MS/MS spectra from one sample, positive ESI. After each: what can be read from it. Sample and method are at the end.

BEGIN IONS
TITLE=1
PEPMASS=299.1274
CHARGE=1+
52.9996 65
53.9628 52
70.0656 59
110.0712 86
123.0439 999 C7H7O2+
133.0653 87 C9H9O+
137.0599 133 C8H9O2+
149.0600 100 C9H9O2+
152.0712 305
175.0759 390 C11H11O2+
220.0140 71
299.1282 729 precursor
END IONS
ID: Composition C18H19O4+; not identified further. RT 2.5 min.

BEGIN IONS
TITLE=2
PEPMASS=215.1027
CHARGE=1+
55.0548 34
70.0655 110 C4H8N+
72.0809 999 C4H10N+
73.0846 30
74.0604 24
84.9597 37
86.0963 148 C5H12N+
101.0707 24
113.9635 23
158.9285 28
169.0977 104 C8H13N2O2+ loss of CH2O2
187.1077 27
187.1440 97
196.1335 110
END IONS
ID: Composition C9H15N2O4+; not identified further. Class: Carboxylic acids and derivatives. RT 2.6 min.

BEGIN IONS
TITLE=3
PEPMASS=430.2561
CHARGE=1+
86.0963 52 C5H12N+
371.2188 127 C21H32NaO4+ loss of C2H5NO
389.2294 999 C21H34NaO5+ loss of C2H3N
390.2324 102
END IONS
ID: Composition C23H37NNaO5+; not identified further. Another ion of the same compound would help confirm this. RT 3.3 min.

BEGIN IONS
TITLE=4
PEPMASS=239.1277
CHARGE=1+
68.9737 39
123.0439 664 C7H7O2+
161.0596 269 C10H9O2+ loss of C3H10O2
203.1063 999 C13H15O2+ loss of 2 H2O
204.1097 73
221.1184 95
224.0968 47
226.2671 50
232.9627 50
239.1268 53 precursor
END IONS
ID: C13H19O4+; most likely C13H18O4 as [M+H]+. No structure assigned. RT 3.7 min.
Candidates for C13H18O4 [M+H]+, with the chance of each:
7-(3,5-dihydroxyphenyl)heptanoic acid, O=C(O)CCCCCCc1cc(O)cc(O)c1 (in silico) (0.19)
none of these (0.81)

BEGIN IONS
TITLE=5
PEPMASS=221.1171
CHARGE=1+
69.0699 49 C5H9+
99.8877 48
123.0439 964 C7H7O2+ loss of C6H10O
132.0813 46
133.1002 76 C10H13+ loss of C3H4O3
147.0444 68 C9H7O2+ loss of C4H10O
149.0599 239 C9H9O2+ loss of C4H8O
156.9689 75
161.0596 592 C10H9O2+ loss of C3H8O
175.0280 117
175.0755 128 C11H11O2+ loss of C2H6O
193.1588 232
203.1063 999 C13H15O2+ loss of H2O
221.1167 119 precursor
END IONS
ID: Composition C13H17O3+; not identified further. RT 3.7 min.

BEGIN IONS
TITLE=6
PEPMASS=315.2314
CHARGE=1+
95.0854 177 C7H11+
107.0854 182 C8H11+
119.0856 150 C9H11+
145.1010 371 C11H13+
147.1167 158 C11H15+
157.1010 206 C12H13+
159.1164 289 C12H15+
173.1324 316 C13H17+
185.1324 177 C14H17+
203.1431 153
253.1952 165 C19H25+ loss of C2H6O2
279.2101 337 C21H27+ loss of 2 H2O
297.2205 999 C21H29O+ loss of H2O
315.2312 979 precursor
END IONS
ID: Level 3: related to the [M+H]+ ion of pregnenolone, CC(=O)C1CCC2C3CC=C4CC(O)CCC4(C)C3CCC12C, with -H2 (-2.0157 Da). (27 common, 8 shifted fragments) Likely C21H30O2, observed as [M+H]+. Reads as two fewer hydrogens (one more ring or double bond). The scaffold is a hypothesis. RT 4.0 min.

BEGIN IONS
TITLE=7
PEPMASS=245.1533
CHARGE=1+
52.9571 56
54.0625 58
81.0699 81 C6H9+
95.9865 67
149.0961 418 C10H13O+ loss of C6H8O
189.1270 76 C13H17O+ loss of C3H4O
201.1272 926 C14H17O+ loss of C2H4O
203.1422 105 C14H19O+ loss of C2H2O
227.1420 130 C16H19O+ loss of H2O
228.0483 121
245.1523 999 precursor
END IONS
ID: Composition C16H21O2+; not identified further. Class: Benzopyrans. RT 4.0 min.

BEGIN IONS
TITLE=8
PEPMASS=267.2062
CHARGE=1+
84.0808 675 C5H10N+
130.0861 246 C6H12NO2+
138.1272 396 C9H16N+
157.0604 153
204.1741 508 C14H22N+ loss of CH5NO2
222.1852 238 C14H24NO+ loss of CH3NO
250.1030 437
267.2070 999 precursor
END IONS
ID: C15H27N2O2+; most likely C15H26N2O2 as [M+H]+. No structure assigned. Class: Carboxylic acids and derivatives. RT 4.2 min.
Candidates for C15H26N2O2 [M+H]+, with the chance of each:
2-amino-6-(2-pentylpyrrol-1-yl)hexanoic acid, CCCCCc1cccn1CCCCC(N)C(=O)O (0.56)
CCCC=CCC=CC=NCCCCC(N)C(=O)O (in silico) (0.03)
none of these (0.41)

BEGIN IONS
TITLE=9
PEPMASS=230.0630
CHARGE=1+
95.0853 18
104.9968 9
119.0857 16
133.1006 12
147.1162 12
197.0838 17 C13H11NO+•
202.0320 149 C11H8NOS+ loss of C2H4
230.0633 999 precursor
END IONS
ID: C13H12NOS+; most likely C13H11NOS as [M+H]+. No structure assigned. RT 5.2 min.
Candidates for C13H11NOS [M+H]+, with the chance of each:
CCN1C(=O)c2cccc3c(S)ccc1c23 (in silico) (0.14)
none of these (0.86)

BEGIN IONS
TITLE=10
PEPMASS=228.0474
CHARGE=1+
54.9297 53
72.0238 44
115.0541 85 C9H7+
159.0260 362 C10H7S+ loss of C3H3NO
183.0675 112 C12H9NO+•
190.9456 59
194.0596 288 C13H8NO+ loss of H2S
195.0674 306 C13H9NO+•
200.0524 218 C12H10NS+ loss of CO
217.9709 62
228.0478 999 precursor
END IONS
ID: Composition C13H10NOS+; not identified further. RT 5.6 min.

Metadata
Species: Rattus norvegicus
Acquired on: Q Exactive
Preparation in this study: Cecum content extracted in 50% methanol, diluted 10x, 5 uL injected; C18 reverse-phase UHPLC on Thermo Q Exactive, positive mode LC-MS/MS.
Extract: 50% MeOH
Material: cecum
Method: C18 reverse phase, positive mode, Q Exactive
Setting: site NY
Study: CMI - SEED - Cecum Metabolomics
Tags: rat, cecum, SEED, CMI
Accession: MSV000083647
